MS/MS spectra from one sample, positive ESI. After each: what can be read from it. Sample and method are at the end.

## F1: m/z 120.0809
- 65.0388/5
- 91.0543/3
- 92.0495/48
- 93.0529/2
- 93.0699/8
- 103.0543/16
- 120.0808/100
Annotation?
Fragment formulas: 103.0543 C8H7+, 93.0699 C7H9+, 92.0495 C6H6N+, 91.0543 C7H7+, 65.0388 C5H5+. Ion formula C8H10N+; adduct and structure open. Estimated probability 1.00. Retention 168 s.

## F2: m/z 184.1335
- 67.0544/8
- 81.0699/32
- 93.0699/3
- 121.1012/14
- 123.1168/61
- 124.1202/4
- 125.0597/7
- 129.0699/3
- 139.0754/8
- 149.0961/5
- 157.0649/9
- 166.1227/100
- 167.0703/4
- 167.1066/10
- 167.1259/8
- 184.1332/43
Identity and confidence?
Main product ions: 166.1227 C10H16NO+, 123.1168 C9H15+. Ion formula C10H18NO2+; adduct and structure open. Estimated probability 1.00. Retention 165 s.

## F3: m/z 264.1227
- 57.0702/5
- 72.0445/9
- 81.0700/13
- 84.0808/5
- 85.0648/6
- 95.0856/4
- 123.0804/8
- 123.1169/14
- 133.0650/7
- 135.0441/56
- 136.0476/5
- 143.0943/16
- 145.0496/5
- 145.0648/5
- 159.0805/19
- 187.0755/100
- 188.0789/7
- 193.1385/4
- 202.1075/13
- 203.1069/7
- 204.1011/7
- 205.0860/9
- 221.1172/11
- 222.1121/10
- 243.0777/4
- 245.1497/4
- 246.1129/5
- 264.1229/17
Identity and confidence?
Main product ions: 187.0755 C12H11O2+, 135.0441 C8H7O2+. Ion formula C14H18NO4+; adduct and structure open. Estimated probability 0.99. Retention 164 s.

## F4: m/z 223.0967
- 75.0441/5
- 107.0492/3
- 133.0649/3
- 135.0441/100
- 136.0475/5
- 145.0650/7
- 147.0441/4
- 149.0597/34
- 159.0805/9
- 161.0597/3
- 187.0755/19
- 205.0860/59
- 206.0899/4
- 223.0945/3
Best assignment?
Ion C12H15O4+, likely [M+H]+ of C12H14O4; structure open. Estimated probability 0.85. Retention 167 s.

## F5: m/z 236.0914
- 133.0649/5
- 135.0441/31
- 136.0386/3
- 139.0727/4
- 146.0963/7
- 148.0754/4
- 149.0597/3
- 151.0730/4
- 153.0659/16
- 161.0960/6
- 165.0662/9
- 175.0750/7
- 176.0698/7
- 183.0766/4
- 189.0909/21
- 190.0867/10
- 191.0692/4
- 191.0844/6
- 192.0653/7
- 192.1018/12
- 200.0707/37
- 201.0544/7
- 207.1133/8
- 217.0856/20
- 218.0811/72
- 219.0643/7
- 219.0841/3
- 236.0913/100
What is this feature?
Peaks explained: 218.0811 C12H12NO3+, 200.0707 C12H10NO2+. Ion formula C12H14NO4+; adduct and structure open. Estimated probability 0.98. Retention 163 s.

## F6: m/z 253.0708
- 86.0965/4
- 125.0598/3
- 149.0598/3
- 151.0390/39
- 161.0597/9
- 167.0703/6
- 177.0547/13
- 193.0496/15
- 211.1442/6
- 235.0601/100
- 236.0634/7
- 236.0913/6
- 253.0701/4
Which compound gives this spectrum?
Main product ions: 235.0601 C12H11O5+, 193.0496 C10H9O4+, 177.0547 C10H9O3+, 167.0703 C9H11O3+, 161.0597 C10H9O2+, 151.0390 C8H7O3+. Ion C12H13O6+, likely [M+H]+ of C12H12O6; structure open. Estimated probability 0.98. Retention 169 s.
Chance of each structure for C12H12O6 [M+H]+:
- Cc1cc(O)cc2c1C(=O)CC(O)(CC(=O)O)O2 (in silico), p=0.10
- 5-(2,4-dihydroxy-6-methylphenyl)-3,5-dioxopentanoic acid, Cc1cc(O)cc(O)c1C(=O)CC(=O)CC(=O)O, p=0.06
- CC1(O)CC(=O)c2c(CC(=O)O)cc(O)cc2O1 (in silico), p=0.06
- not listed, p=0.78

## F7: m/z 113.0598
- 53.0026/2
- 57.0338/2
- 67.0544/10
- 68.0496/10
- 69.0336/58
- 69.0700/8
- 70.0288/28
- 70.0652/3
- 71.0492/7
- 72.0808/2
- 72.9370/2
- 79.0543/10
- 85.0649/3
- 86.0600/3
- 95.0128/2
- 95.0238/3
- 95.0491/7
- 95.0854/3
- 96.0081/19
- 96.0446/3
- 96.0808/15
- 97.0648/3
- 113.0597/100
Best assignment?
Fragment formulas: 95.0491 C6H7O+, 85.0649 C5H9O+, 71.0492 C4H7O+, 69.0700 C5H9+, 69.0336 C4H5O+, 67.0544 C5H7+. Ion formula C6H9O2+; adduct and structure open. Estimated probability 1.00. Retention 166 s.
Chance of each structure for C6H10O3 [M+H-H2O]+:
- (Hydroxyethyl)methacrylate, C=C(C)C(=O)OCCO, p=0.14
- not listed, p=0.86

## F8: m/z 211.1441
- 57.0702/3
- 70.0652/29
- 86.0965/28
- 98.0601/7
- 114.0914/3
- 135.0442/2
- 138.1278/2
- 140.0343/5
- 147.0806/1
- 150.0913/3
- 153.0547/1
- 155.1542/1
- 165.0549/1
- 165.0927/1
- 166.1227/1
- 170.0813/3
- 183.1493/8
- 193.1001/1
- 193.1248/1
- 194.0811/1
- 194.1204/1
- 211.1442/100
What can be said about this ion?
Fragment formulas: 183.1493 C10H19N2O+, 98.0601 C5H8NO+, 86.0965 C5H12N+, 70.0652 C4H8N+. Ion formula C11H19N2O2+; adduct and structure open. Estimated probability 1.00. Retention 164 s.

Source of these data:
Sample origin: Alternaria
Instrument: Q Exactive
Sample: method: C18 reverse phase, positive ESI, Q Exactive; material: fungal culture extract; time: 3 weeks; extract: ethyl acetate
Title: Chemical and Genetic Fungal Diversity
Repository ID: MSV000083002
